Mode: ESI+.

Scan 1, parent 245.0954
strong (>30%): 125.071 [C6H9N2O+] 181.097 [C9H13N2O2+ (loss of CH4OS)]
medium (5-30%): 70.066 [C4H8N+] 153.102 [C8H13N2O+ (loss of C2H4O2S)] 182.101
weak (<5%): 84.045 113.035 114.055 124.039 126.075 153.065 160.076 202.098 203.043
Result: Likely formula C10H16N2O3S ([M+H]+, ion C10H17N2O3S+). (p = 0.96). tR 3.9 min.
Structure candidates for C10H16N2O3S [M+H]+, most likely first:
  Cyclo(L-Pro-OMet), C[S+]([O-])CCC1NC(=O)C2CCCN2C1=O, p=45%
  none of these, p=55%

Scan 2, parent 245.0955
strong (>30%): 181.098 [C9H13N2O2+ (loss of CH4OS)]
medium (5-30%): 113.035 [C4H5N2O2+] 125.071 [C6H9N2O+] 182.101
weak (<5%): 70.065 [C4H8N+] 127.051 153.102 183.113
Result: Likely formula C10H16N2O3S ([M+H]+, ion C10H17N2O3S+). Class: Carboxylic acids and derivatives. (p = 0.99). tR 2.6 min.
Structure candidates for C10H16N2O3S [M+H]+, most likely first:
  Cyclo(L-Pro-OMet), C[S+]([O-])CCC1NC(=O)C2CCCN2C1=O, p=37%
  none of these, p=63%

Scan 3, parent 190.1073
strong (>30%): 70.065 [C4H8N+] 82.065 [C5H8N+] 84.082 [C5H10N+] 84.960 86.097 [C5H12N+] 98.096 [C6H12N+ (loss of C2H4O4)] 116.107 [C6H14NO+ (loss of C2H2O3)] 128.106 [C7H14NO+ (loss of CH2O3)] 144.102 [C7H14NO2+ (loss of CH2O2)]
medium (5-30%): 72.081 [C4H10N+] 97.968 110.060 [C6H8NO+ (loss of C2H8O3)] 114.091 [C6H12NO+ (loss of C2H4O3)] 142.122
Result: Ion formula C8H16NO4+; adduct and structure open. (p = 0.99). tR 3.6 min.

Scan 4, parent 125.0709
strong (>30%): 84.960 95.061 [C5H7N2+ (loss of CH2O)] 107.061 [C6H7N2+ (loss of H2O)]
medium (5-30%): 79.029 [C4H3N2+ (loss of C2H6O)] 80.050 [C5H6N+ (loss of CH3NO)] 82.029 [C4H4NO+ (loss of C2H5N)] 82.053 83.060 [C4H7N2+ (loss of C2H2O)] 94.053 [C5H6N2+•] 96.082 97.040 [C4H5N2O+ (loss of C2H4)] 108.063 110.024 125.071 [C6H9N2O+ precursor]
Result: Ion formula C6H9N2O+; adduct and structure open. (p = 1.00). tR 4.2 min.

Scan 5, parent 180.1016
strong (>30%): 71.049 [C4H7O+] 110.060 [C6H8NO+ (loss of C4H6O)] 111.044 [C6H7O2+ (loss of C4H7N)] 114.091 [C6H12NO+ (loss of C4H2O)] 178.110 180.102 [C10H14NO2+ precursor]
medium (5-30%): 70.065 [C4H8N+] 82.065 [C5H8N+ (loss of C5H6O2)] 83.073 97.969 136.075 [C8H10NO+ (loss of C2H4O)] 150.092 [C9H12NO+ (loss of CH2O)] 152.107 [C9H14NO+ (loss of CO)] 162.067 [C10H10O2+•]
Result: Ion formula C10H14NO2+; adduct and structure open. May be an in-source fragment. (p = 0.99). tR 4.8 min.

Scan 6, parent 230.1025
strong (>30%): 70.065 [C4H8N+]
medium (5-30%): 71.069 97.029 [C5H5O2+] 115.039 [C5H7O3+] 125.024 [C6H5O3+] 194.081 [C10H12NO3+ (loss of 2 H2O)] 212.093 [C10H14NO4+ (loss of H2O)]
weak (<5%): 69.033 71.049 87.044 107.049 126.091 141.103 189.139
Result: Ion formula probably C10H16NO5+. Class: Carboxylic acids and derivatives. (p = 0.83). tR 5.4 min.

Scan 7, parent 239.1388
strong (>30%): 134.060 [C8H8NO+] 152.071 [C8H10NO2+ (loss of C4H9NO)]
medium (5-30%): 124.076 [C7H10NO+] 140.071 [C7H10NO2+ (loss of C5H9NO)] 151.087 [C8H11N2O+ (loss of C4H8O2)] 153.074 206.081 207.149 239.140 [C12H19N2O3+ precursor]
weak (<5%): 70.065 88.076 110.061 135.063 221.129
Result: Likely formula C12H18N2O3 ([M+H]+, ion C12H19N2O3+). Class: Pyridines and derivatives. (p = 0.95). tR 2.9 min.
Structure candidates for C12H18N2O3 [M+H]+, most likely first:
  CCCC(=O)NCc1c(CO)cnc(C)c1O (in silico), p=7%
  Cc1ncc(CO)c(CNC(=O)C(C)C)c1O, p=5%
  none of these, p=88%

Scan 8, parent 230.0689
strong (>30%): 126.022 [C2H8NO3S+] 138.022 [C3H8NO3S+ (loss of C3H8O3)]
medium (5-30%): 108.012 [C2H6NO2S+] 120.012 [C3H6NO2S+] 164.038 [C5H10NO3S+ (loss of CH6O3)]
weak (<5%): 139.025 140.018 230.070 [C6H16NO6S+ precursor]
Result: Neutral formula C6H15NO6S ([M+H]+); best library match TES, SMILES O=S(=O)(O)CCNC(CO)(CO)CO. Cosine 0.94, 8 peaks. tR 2.4 min.

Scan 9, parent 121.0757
strong (>30%): 65.039 [C5H5+ (loss of C2H4N2)] 78.985 92.050 [C6H6N+ (loss of CH3N)]
medium (5-30%): 56.964 66.034 [C4H4N+ (loss of C3H5N)] 80.050 [C5H6N+ (loss of C2H3N)] 93.053 96.081 96.996 121.076 [C7H9N2+ precursor]
weak (<5%): 70.980 91.054 93.046 [C5H5N2+ (loss of C2H4)] 105.044
Result: Ion formula C7H9N2+; adduct and structure open. (p = 0.99). tR 5.1 min.

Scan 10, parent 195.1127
strong (>30%): 70.065 [C4H8N+] 98.060 [C5H8NO+ (loss of C5H7NO)] 195.113 [C10H15N2O2+ precursor]
weak (<5%): 71.069 89.060 99.063
Result: Ion formula C10H15N2O2+; adduct and structure open. (p = 1.00). tR 5.2 min.

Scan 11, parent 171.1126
strong (>30%): 69.070 [C5H9+] 86.097 [C5H12N+ (loss of C3H3NO2)] 98.097 [C6H12N+ (loss of C2H3NO2)] 169.076
medium (5-30%): 84.960 87.100 88.014 97.065 [C6H9O+ (loss of C2H6N2O)] 99.003 104.009 114.092 [C6H12NO+ (loss of C2H3NO)] 122.019 126.091 [C7H12NO+ (loss of CH3NO)] 150.014
Result: Likely formula C8H14N2O2 ([M+H]+, ion C8H15N2O2+). Class: Carboxylic acids and derivatives. (p = 0.97). tR 5.6 min.
Structure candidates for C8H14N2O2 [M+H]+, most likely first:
  3-(2-methylpropyl)piperazine-2,5-dione, CC(C)CC1NC(=O)CNC1=O, p=10%
  none of these, p=90%

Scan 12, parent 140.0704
strong (>30%): 109.052 [C6H7NO+•] 122.060 [C7H8NO+ (loss of H2O)]
medium (5-30%): 81.044 92.050 [C6H6N+ (loss of CH4O2)] 93.045 94.065 [C6H8N+ (loss of CH2O2)] 96.081 [C6H10N+ (loss of CO2)] 97.076 104.050 [C7H6N+ (loss of 2 H2O)] 120.045 121.040 123.064 124.076 140.071
Result: Likely formula C7H9NO2 ([M+H]+, ion C7H10NO2+). (p = 0.83). tR 2.5 min.

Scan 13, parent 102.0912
strong (>30%): 72.044 [C3H6NO+ (loss of C2H6)] 73.052 102.091 [C5H12NO+ precursor]
medium (5-30%): 56.965 57.070 [C4H9+ (loss of CH3NO)] 60.987 62.982 67.055 [C5H7+ (loss of H2O + NH3)] 70.013 79.018 80.993 84.081 [C5H10N+ (loss of H2O)] 85.065 [C5H9O+ (loss of NH3)] 100.076
Result: Ion formula C5H12NO+; adduct and structure open. (p = 1.00). tR 5.9 min.

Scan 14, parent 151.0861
strong (>30%): 79.054 [C6H7+ (loss of C2H4N2O)] 106.065 [C7H8N+ (loss of CH3NO)] 108.068 [C6H8N2+•]
medium (5-30%): 68.982 86.992 105.045 [C6H5N2+ (loss of C2H6O)] 107.049 [C7H7O+ (loss of CH4N2)] 109.052 [C6H7NO+•] 109.073 110.009 110.059 [C6H8NO+ (loss of C2H3N)] 123.092 [C7H11N2+ (loss of CO)] 124.076 [C7H10NO+ (loss of HCN)] 151.087 [C8H11N2O+ precursor]
Result: Ion formula C8H11N2O+; adduct and structure open. (p = 1.00). tR 4.5 min.

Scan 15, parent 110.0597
strong (>30%): 110.060 [C6H8NO+ precursor]
medium (5-30%): 67.042 80.049 [C5H6N+ (loss of CH2O)] 82.065 [C5H8N+ (loss of CO)] 92.050 [C6H6N+ (loss of H2O)]
weak (<5%): 65.039 [C5H5+ (loss of CH3NO)] 68.048 69.045 70.065 81.056 83.069 94.029 [C5H4NO+ (loss of CH4)] 95.037 108.044
Result: Likely formula C6H7NO ([M+H]+, ion C6H8NO+). Class: Pyridines and derivatives. (p = 0.95). tR 3.7 min.
Structure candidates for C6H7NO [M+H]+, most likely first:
  3-Hydroxy-2-methylpyridine, Cc1ncccc1O, p=16%
  6-Methyl-3-hydroxypyridine, Cc1ccc(O)cn1, p=4%
  none of these, p=80%

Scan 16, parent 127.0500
strong (>30%): 82.029 [C4H4NO+ (loss of CH3NO)] 83.061 [C4H7N2+ (loss of CO2)] 84.044 [C4H6NO+ (loss of HNCO)] 109.040 [C5H5N2O+ (loss of H2O)] 110.024 [C5H4NO2+ (loss of NH3)] 127.051 [C5H7N2O2+ precursor]
medium (5-30%): 56.965 70.065 81.045 [C4H5N2+ (loss of CH2O2)] 84.960 86.060 108.045 111.027
weak (<5%): 84.081
Result: Likely formula C5H6N2O2 ([M+H]+, ion C5H7N2O2+). Class: Diazines. (p = 0.99). tR 3.7 min.
Structure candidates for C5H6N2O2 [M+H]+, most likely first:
  Thymine, Cc1cnc(O)nc1O, p=34%
  6-hydroxy-5-methyl-1H-pyrazin-2-one, Cc1ncc(=O)[nH]c1O, p=4%
  none of these, p=62%

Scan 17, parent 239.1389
strong (>30%): 134.060 [C8H8NO+] 152.071 [C8H10NO2+ (loss of C4H9NO)]
medium (5-30%): 140.071 [C7H10NO2+ (loss of C5H9NO)] 151.087 [C8H11N2O+ (loss of C4H8O2)] 153.074 239.140 [C12H19N2O3+ precursor]
weak (<5%): 86.096 88.076 124.076 135.064 181.076
Result: Likely formula C12H18N2O3 ([M+H]+, ion C12H19N2O3+). (p = 0.99). tR 6.0 min.
Structure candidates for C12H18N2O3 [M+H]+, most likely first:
  CCCC(=O)NCc1c(CO)cnc(C)c1O (in silico), p=7%
  Cc1ncc(CO)c(CNC(=O)C(C)C)c1O, p=5%
  none of these, p=88%

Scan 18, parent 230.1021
strong (>30%): 112.039 [C5H6NO2+] 182.082 [C9H12NO3+ (loss of CH4O2)] 212.092 [C10H14NO4+ (loss of H2O)] 230.103 [C10H16NO5+ precursor]
medium (5-30%): 68.050 [C4H6N+] 70.065 [C4H8N+] 84.960 102.055 [C4H8NO2+] 113.044 114.055 [C5H8NO2+] 114.972 164.071 [C9H10NO2+ (loss of CH6O3)] 183.083 213.097
Result: Ion formula C10H16NO5+; adduct and structure open. (p = 0.98). tR 4.5 min.

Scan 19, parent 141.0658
strong (>30%): 81.045 [C4H5N2+ (loss of C2H4O2)] 82.053 95.061 [C5H7N2+ (loss of CH2O2)] 123.056 [C6H7N2O+ (loss of H2O)]
medium (5-30%): 68.049 [C4H6N+ (loss of C2H3NO2)] 73.028 [C3H5O2+ (loss of C3H4N2)] 83.060 [C4H7N2+ (loss of C2H2O2)] 84.960 93.053 96.064 101.008 111.055 [C5H7N2O+ (loss of CH2O)] 119.019 121.048
Result: Likely formula C6H8N2O2 ([M+H]+, ion C6H9N2O2+). (p = 0.96). tR 2.3 min.

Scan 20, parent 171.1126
strong (>30%): 72.081 [C4H10N+ (loss of C4H5NO2)] 98.097 [C6H12N+ (loss of C2H3NO2)] 169.077
medium (5-30%): 70.065 [C4H8N+] 72.044 [C3H6NO+ (loss of C5H9NO)] 81.070 [C6H9+ (loss of C2H6N2O2)] 84.960 88.014 96.080 [C6H10N+ (loss of C2H5NO2)] 100.076 [C5H10NO+ (loss of C3H5NO)] 104.009 122.019 124.076 [C7H10NO+ (loss of CH5NO)] 132.004
Result: Likely formula C8H14N2O2 ([M+H]+, ion C8H15N2O2+). Class: Carboxylic acids and derivatives. (p = 0.97). tR 5.2 min.
Structure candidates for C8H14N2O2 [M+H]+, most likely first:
  2-methyl-5-propan-2-yl-2,5-dihydropyrazine-3,6-diol, CC1N=C(O)C(C(C)C)N=C1O, p=19%
  2-(2-hydroxyethyl)-4-propan-2-yl-1,4-dihydroimidazol-5-one, CC(C)C1N=C(CCO)NC1=O, p=4%
  3-methyl-6-propylpiperazine-2,5-dione, CCCC1NC(=O)C(C)NC1=O, p=4%
  none of these, p=73%

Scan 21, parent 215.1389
strong (>30%): 70.065 [C4H8N+] 84.960 86.097 [C5H12N+] 169.133 [C9H17N2O+ (loss of CH2O2)] 198.076
medium (5-30%): 74.060 [C3H8NO+] 84.044 [C4H6NO+] 85.040 [C3H5N2O+] 101.023 [C4H5O3+] 113.072 [C5H9N2O+] 114.091 [C6H12NO+] 141.066 [C6H9N2O2+ (loss of C4H10O)] 141.102 [C7H13N2O+ (loss of C3H6O2)] 141.139 [C8H17N2+ (loss of C2H2O3)]
Result: Likely formula C10H18N2O3 ([M+H]+, ion C10H19N2O3+). (p = 0.94). tR 5.1 min.

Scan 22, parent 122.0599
strong (>30%): 92.050 [C6H6N+ (loss of CH2O)] 122.060 [C7H8NO+ precursor]
medium (5-30%): 65.038 [C5H5+ (loss of C2H3NO)] 67.054 [C5H7+ (loss of C2HNO)] 78.033 [C5H4N+ (loss of C2H4O)] 78.985 93.057 [C6H7N+•] 94.029 [C5H4NO+ (loss of C2H4)] 94.065 [C6H8N+ (loss of CO)] 96.045 [C5H6NO+ (loss of C2H2)] 96.996 104.049 [C7H6N+ (loss of H2O)] 105.045 112.039
Result: Ion formula C7H8NO+; adduct and structure open. (p = 1.00). tR 4.1 min.

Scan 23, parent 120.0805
strong (>30%): 103.054 [C8H7+ (loss of NH3)]
medium (5-30%): 65.039 [C5H5+ (loss of C3H5N)] 77.038 [C6H5+ (loss of C2H5N)] 78.985 91.054 [C7H7+ (loss of CH3N)] 92.050 [C6H6N+ (loss of C2H4)] 93.070 [C7H9+ (loss of HCN)] 96.995 104.058 105.045 120.081 [C8H10N+ precursor]
weak (<5%): 72.081 95.049 118.065
Result: Ion formula C8H10N+; adduct and structure open. May be an in-source fragment. (p = 1.00). tR 4.4 min.

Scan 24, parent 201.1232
strong (>30%): 86.097 [C5H12N+]
medium (5-30%): 60.044 [C2H6NO+] 70.065 [C4H8N+] 72.045 [C3H6NO+] 87.056 [C3H7N2O+] 87.100 106.992 114.055 [C5H8NO2+ (loss of C4H9NO)] 114.091 [C6H12NO+ (loss of C3H5NO2)] 114.971 128.107 [C7H14NO+ (loss of C2H3NO2)] 153.102 [C8H13N2O+ (loss of CH4O2)] 176.980 181.076
Result: Likely formula C9H16N2O3 ([M+H]+, ion C9H17N2O3+). (p = 0.92). tR 4.9 min.
Structure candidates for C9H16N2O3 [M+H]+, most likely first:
  CC(C)CC1N=C(O)C(CO)N=C1O, p=9%
  Cyclo-(Ile-Ser), CCC(C)C1NC(=O)C(CO)NC1=O, p=5%
  none of these, p=86%

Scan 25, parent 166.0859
strong (>30%): 120.081 [C8H10N+ phenylalanine immonium]
medium (5-30%): 70.065 103.054 [C8H7+ (loss of CH5NO2)] 121.084
weak (<5%): 72.045 79.054 [C6H7+ (piece *c1ccccc1)] 84.960 91.054 [C7H7+ benzyl/tropylium] 93.070 [C7H9+ (piece *Cc1ccccc1)] 98.060 104.058 107.049 [C7H7O+ (loss of C2H5NO)]
Result: Level 2: Phenylalanine | C9H11NO2 | [M+H]+ | NC(Cc1ccccc1)C(=O)O. Class: Organic acids and derivatives > Carboxylic acids and derivatives. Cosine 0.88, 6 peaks. tR 4.4 min.

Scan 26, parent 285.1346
strong (>30%): 110.072 [C5H8N3+] 212.119 [C13H14N3+ (loss of C2H3NO2)] 257.140 [C14H17N4O+ (loss of CO)] 285.135 [C15H17N4O2+ precursor]
medium (5-30%): 82.052 120.081 [C8H10N+] 166.061 [C7H8N3O2+] 213.120 217.003 224.118 [C14H14N3+ (loss of CH3NO2)] 240.114 [C14H14N3O+ (loss of CH3NO)] 268.109 [C15H14N3O2+ (loss of NH3)]
weak (<5%): 198.992 258.142
Result: Ion formula C15H17N4O2+; adduct and structure open. Class: Carboxylic acids and derivatives. (p = 1.00). tR 4.8 min.
Structure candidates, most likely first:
  CYCLO(-HIS-PHE), O=C1NC(Cc2cnc[nH]2)C(=O)NC1Cc1ccccc1 as [M+H]+, p=49%
  Phe-his, NC(Cc1ccccc1)C(=O)NC(Cc1cnc[nH]1)C(=O)O as [M+H-H2O]+, p=14%
  none of these, p=37%

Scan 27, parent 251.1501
strong (>30%): 110.071 [C5H8N3+] 137.046 [C5H5N4O+] 251.150 [C12H19N4O2+ precursor]
medium (5-30%): 84.960 86.096 [C5H12N+] 120.081 [C8H10N+] 166.061 [C7H8N3O2+ (loss of C5H11N)] 178.135 [C10H16N3+ (loss of C2H3NO2)] 223.156 [C11H19N4O+ (loss of CO)] 234.122
weak (<5%): 82.052 136.061 138.048 233.141
Result: Likely formula C12H18N4O2 ([M+H]+, ion C12H19N4O2+). (p = 0.88). tR 4.4 min.
Structure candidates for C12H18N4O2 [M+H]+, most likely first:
  Cyclo(histidyl-leucyl), CC(C)CC1NC(=O)C(Cc2cnc[nH]2)NC1=O, p=19%
  none of these, p=81%

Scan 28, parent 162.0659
strong (>30%): 120.056 [C6H6N3+ (loss of C2H2O)]
medium (5-30%): 121.059 144.056 [C8H6N3+ (loss of H2O)] 160.076 162.067 [C8H8N3O+ precursor]
weak (<5%): 146.060
Result: Ion formula C8H8N3O+; adduct and structure open. (p = 1.00). tR 4.9 min.

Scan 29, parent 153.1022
strong (>30%): 110.061 [C6H8NO+ (loss of C2H5N)] 123.092 [C7H11N2+ (loss of CH2O)] 135.092 [C8H11N2+ (loss of H2O)]
medium (5-30%): 66.019 68.982 86.993 107.061 [C6H7N2+ (loss of C2H6O)] 110.084 110.096 [C7H12N+ (loss of HNCO)] 114.055 122.084 [C7H10N2+•] 123.070 124.096 153.103 [C8H13N2O+ precursor]
Result: Ion formula C8H13N2O+; adduct and structure open. (p = 0.95). tR 5.5 min.

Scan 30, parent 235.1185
strong (>30%): 110.071 [C5H8N3+] 235.119 [C11H15N4O2+ precursor]
medium (5-30%): 70.065 [C4H8N+] 72.081 [C4H10N+] 82.053 111.075 162.103 [C9H12N3+ (loss of C2H3NO2)] 166.061 [C7H8N3O2+ (loss of C4H7N)] 207.125 [C10H15N4O+ (loss of CO)] 217.109 [C11H13N4O+ (loss of H2O)]
weak (<5%): 83.060 [C4H7N2+] 138.067 [C6H8N3O+ (loss of C5H7NO)] 205.134 215.119
Result: Ion formula C11H15N4O2+; adduct and structure open. Class: Carboxylic acids and derivatives. (p = 1.00). tR 2.6 min.

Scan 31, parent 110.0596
strong (>30%): 110.060 [C6H8NO+ precursor]
medium (5-30%): 67.042 80.050 [C5H6N+ (loss of CH2O)] 82.065 [C5H8N+ (loss of CO)] 92.050 [C6H6N+ (loss of H2O)]
weak (<5%): 65.039 [C5H5+ (loss of CH3NO)] 68.049 [C4H6N+ (loss of C2H2O)] 81.057 83.061 83.068 93.055 94.029 [C5H4NO+ (loss of CH4)] 95.036 108.044
Result: Likely formula C6H7NO ([M+H]+, ion C6H8NO+). (p = 0.95). tR 2.6 min.
Structure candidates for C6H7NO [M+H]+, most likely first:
  3-Hydroxy-2-methylpyridine, Cc1ncccc1O, p=14%
  6-Methyl-3-hydroxypyridine, Cc1ccc(O)cn1, p=4%
  none of these, p=82%

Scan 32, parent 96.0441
strong (>30%): 96.044 [C5H6NO+ precursor]
medium (5-30%): 68.049 [C4H6N+ (loss of CO)] 78.034 [C5H4N+ (loss of H2O)]
weak (<5%): 67.042 69.053 79.038
Result: Likely formula C5H5NO ([M+H]+, ion C5H6NO+). (p = 0.97). tR 2.5 min.
Structure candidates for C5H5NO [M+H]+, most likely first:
  4-Pyridinol, O=c1cc[nH]cc1, p=28%
  3-hydroxypyridine, Oc1cccnc1, p=8%
  none of these, p=64%

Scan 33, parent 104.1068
strong (>30%): 60.081 [C3H10N+ (loss of C2H4O)] 104.107 [C5H14NO+ precursor]
medium (5-30%): 58.065 [C3H8N+ (loss of C2H6O)] 60.045 [C2H6NO+ (loss of C3H8)] 69.034 74.060 [C3H8NO+ (loss of C2H6)] 86.060 87.044
weak (<5%): 59.037 68.049 70.064 [C4H8N+ (loss of CH6O)] 71.050 80.992 81.044
Result: Ion formula C5H14NO+; adduct and structure open. Class: Organonitrogen compounds. (p = 1.00). tR 2.3 min.

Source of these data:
Organism: Streptomyces
Acquired on: maXis
Preparation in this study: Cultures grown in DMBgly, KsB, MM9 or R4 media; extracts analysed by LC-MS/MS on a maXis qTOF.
Medium: R4
Strain: DH12
Title: Dataset Creation from GNPS Molcular Networking - Pseudomonas, streptomycetes, and Nocardia spp.
Accession: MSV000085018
